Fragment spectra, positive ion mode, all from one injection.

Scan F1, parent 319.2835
89.0597=100.0
151.0964=30.1 = C6H15O4+
85.1012=21.0 = C6H13+
133.0858=18.2
107.0702=5.5 = C4H11O3+
95.0854=3.1
Result: Tentative: Triethylene Glycol Monododecyl Ether (C18H38O4, [M+H]+), CCCCCCCCCCCCOCCOCCOCCO, or a close isomer. Branching and double-bond position are not determined by this spectrum. RT 5.8 min.

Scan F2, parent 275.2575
89.0597=100.0
107.0702=72.1 = C4H11O3+
85.1012=32.7 = C6H13+
Result: Composition C16H35O3+; not identified further. Class: Organooxygen compounds. (p = 1.00). RT 5.8 min.

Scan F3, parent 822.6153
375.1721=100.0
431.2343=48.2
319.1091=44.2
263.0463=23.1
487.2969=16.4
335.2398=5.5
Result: No annotation. RT 5.9 min.

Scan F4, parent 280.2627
280.2626=100.0 = precursor
95.0855=89.3 = C7H11+
263.2365=84.2 = C18H31O+ loss of NH3
81.0699=81.6 = C6H9+
245.2261=63.0 = C18H29+ loss of H2O + NH3
109.1011=58.8 = C8H13+
83.0856=43.2 = C6H11+
97.1012=39.9 = C7H13+
150.0265=36.7
123.1167=35.8 = C9H15+
133.1010=26.5 = C10H13+
149.0235=25.5
147.1164=25.0 = C11H15+
121.1014=24.7 = C9H13+
149.1323=22.0 = C11H17+
107.0854=21.7 = C8H11+
161.1327=20.0
135.1167=19.2 = C10H15+
163.1482=18.8 = C12H19+
175.1480=18.0
114.0911=17.7 = C6H12NO+
91.0542=16.3 = C7H7+
105.0695=16.1 = C8H9+
119.0854=15.6 = C9H11+
179.1796=15.1 = C13H23+
128.1068=14.5 = C7H14NO+
100.0757=13.6 = C5H10NO+
93.0697=12.9 = C7H9+
Result: Composition C18H34NO+; not identified further. (p = 0.99). RT 5.9 min.

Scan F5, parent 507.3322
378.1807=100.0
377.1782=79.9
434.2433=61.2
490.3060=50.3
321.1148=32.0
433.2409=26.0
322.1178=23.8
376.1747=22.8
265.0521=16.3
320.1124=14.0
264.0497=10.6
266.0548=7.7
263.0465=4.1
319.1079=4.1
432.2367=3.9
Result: Unknown. RT 6.0 min.

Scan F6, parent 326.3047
105.0698=100.0 = C8H9+
199.1115=34.5
326.3032=15.8 = precursor
109.0647=12.3 = C7H9O+
241.1584=8.3
149.0960=7.4 = C10H13O+
309.2781=7.3 = C20H37O2+ loss of NH3
133.1010=3.4
308.2941=3.3
95.0854=3.1
Result: Composition C20H40NO2+; not identified further. (p = 1.00). RT 6.0 min.

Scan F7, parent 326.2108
326.2111=100.0 = precursor
105.0698=67.6 = C8H9+
199.1115=22.9 = C14H15O+
309.2781=8.1
109.0647=7.8 = C7H9O+
241.1586=6.0 = C17H21O+ loss of C4H7NO
149.0960=5.5 = C10H13O+
308.2944=3.4
95.0854=2.9 = C7H11+
83.0856=2.5
121.1010=2.5
133.1011=2.4
81.0699=2.3
Result: Composition C21H28NO2+; not identified further. (p = 1.00). RT 6.1 min.

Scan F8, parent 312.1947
312.1953=100.0 = precursor
270.1485=51.8 = C17H20NO2+ loss of C3H6
269.1403=5.9 = C17H19NO2+•
228.1386=4.6 = C15H18NO+ loss of C5H8O
268.1317=4.4
81.0700=3.7 = C6H9+
284.2005=3.6 = C19H26NO+ loss of CO
95.0855=3.2 = C7H11+
242.1534=3.1 = C16H20NO+ loss of C4H6O
294.1851=3.0 = C20H24NO+ loss of H2O
255.1261=2.9
200.1071=2.2 = C13H14NO+
174.0911=2.1 = C11H12NO+
297.1703=1.9
270.1791=1.7
Result: Ion C20H26NO2+, likely [M+H]+ of C20H25NO2; structure open. (p = 0.73). RT 6.1 min.
Ranked candidates for C20H25NO2 [M+H]+: CC1=CC(=O)C(C(C)C)=CC1=Nc1cc(C(C)C)c(O)cc1C 23%; Cc1cn2c3c4c(cc(O)c13)C(C)(C(C)C)CCC4(C)CC2=O 6%; CC(C)C1=CC(=O)C2=C3NC(=O)C4=C3C(C)(CCC4)CCC12C (in silico) 3%; none of these 68%

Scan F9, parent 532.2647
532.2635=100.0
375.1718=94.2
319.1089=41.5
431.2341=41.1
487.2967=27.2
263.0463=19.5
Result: Unknown. RT 6.1 min.

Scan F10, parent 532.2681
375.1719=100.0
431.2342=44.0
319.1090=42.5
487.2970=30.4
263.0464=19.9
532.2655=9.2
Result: No confident match or formula. RT 6.1 min.

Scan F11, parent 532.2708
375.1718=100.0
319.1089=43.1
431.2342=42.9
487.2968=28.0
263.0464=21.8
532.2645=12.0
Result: No annotation. RT 6.3 min.

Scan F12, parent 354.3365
97.1012=100.0 = C7H13+
83.0856=86.3 = C6H11+
95.0855=74.7 = C7H11+
81.0700=68.2 = C6H9+
111.1168=57.6 = C8H15+
354.3369=46.4 = precursor
319.2993=41.8 = C22H39O+ loss of H2O + NH3
109.1012=36.4 = C8H13+
85.1013=30.7 = C6H13+
301.2882=26.0
155.1430=23.7
125.1325=23.6 = C9H17+
337.3101=20.0 = C22H41O2+ loss of NH3
123.1167=19.9 = C9H15+
121.1012=18.6 = C9H13+
133.1009=16.6
149.1325=16.6 = C11H17+
309.3147=16.4
135.1166=16.3 = C10H15+
137.1323=15.4
147.1168=14.9
161.1325=14.7
107.0855=13.3 = C8H11+
175.1482=11.1
189.1638=10.5
179.1437=9.9 = C12H19O+
125.0962=9.0 = C8H13O+
193.1587=9.0
Result: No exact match. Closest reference: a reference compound, NCCCCCCCCCCCCCCCC(=O)C1CCCCC1 ([M+H]+ 338.3417), shifted by +15.9949 (+O). Ion C22H44NO2+, neutral C22H43NO2. The formula is firmer than the structure. RT 6.4 min.

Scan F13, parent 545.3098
267.1223=100.0 = C14H19O5+
323.1848=67.5 = C18H27O5+
163.1116=64.7 = C11H15O+
415.1752=34.5 = C23H27O7+
107.0492=28.3 = C7H7O+
527.3000=20.7 = C31H43O7+ loss of H2O
471.2392=19.7 = C27H35O7+ loss of C4H10O
83.0492=17.0 = C5H7O+
149.0598=16.1 = C9H9O2+
101.0598=8.6 = C5H9O2+
161.0806=7.0 = C7H13O4+
159.0809=3.6
Result: Composition C31H45O8+; not identified further. (p = 1.00). RT 6.5 min.

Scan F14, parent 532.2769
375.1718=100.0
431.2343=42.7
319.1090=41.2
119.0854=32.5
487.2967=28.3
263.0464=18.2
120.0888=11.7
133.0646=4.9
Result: Unassigned. RT 6.5 min.

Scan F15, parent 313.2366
127.0388=100.0 = C6H7O3+
99.0440=55.1 = C5H7O2+
183.1014=13.2 = C10H15O3+
145.0494=11.6 = C6H9O4+
Result: Ion C18H33O4+, likely [M+H]+ of C18H32O4; structure open. (p = 0.94). RT 6.5 min.

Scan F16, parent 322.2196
322.2197=100.0 = precursor
156.1384=75.9 = C9H18NO+
280.1729=52.6 = C16H26NOS+ loss of C3H6
172.1154=38.8 = C9H18NS+
116.0528=30.0 = C5H10NS+
100.0759=15.4 = C5H10NO+
98.0601=9.9 = C5H8NO+
Result: Tentative composition C19H32NOS+. (p = 0.84). RT 6.7 min.

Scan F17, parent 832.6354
89.0597=100.0 = C4H9O2+
133.0858=50.7 = C6H13O3+
85.1012=15.5 = C6H13+
177.1121=14.0 = C8H17O4+
87.0440=10.4 = C4H7O2+
117.0908=9.0 = C6H13O2+
97.1012=8.6 = C7H13+
83.0856=6.9 = C6H11+
Result: Ion C42H90NO14+, likely [M+NH4]+ of C42H86O14; structure open. (p = 0.96). RT 6.8 min.
Ranked candidates for C42H86O14 [M+NH4]+: CCCCCCCCCCCCCCCCOCCOCCOCCOCCOCCOCCOCCOCCOCCOCCOCCOCCOCCO 30%; none of these 70%

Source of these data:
Organism or sample type: Homo sapiens
MS platform: Q Exactive
This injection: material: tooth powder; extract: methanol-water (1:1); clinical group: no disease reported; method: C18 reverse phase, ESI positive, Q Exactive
Title: phase2 1000 teeth
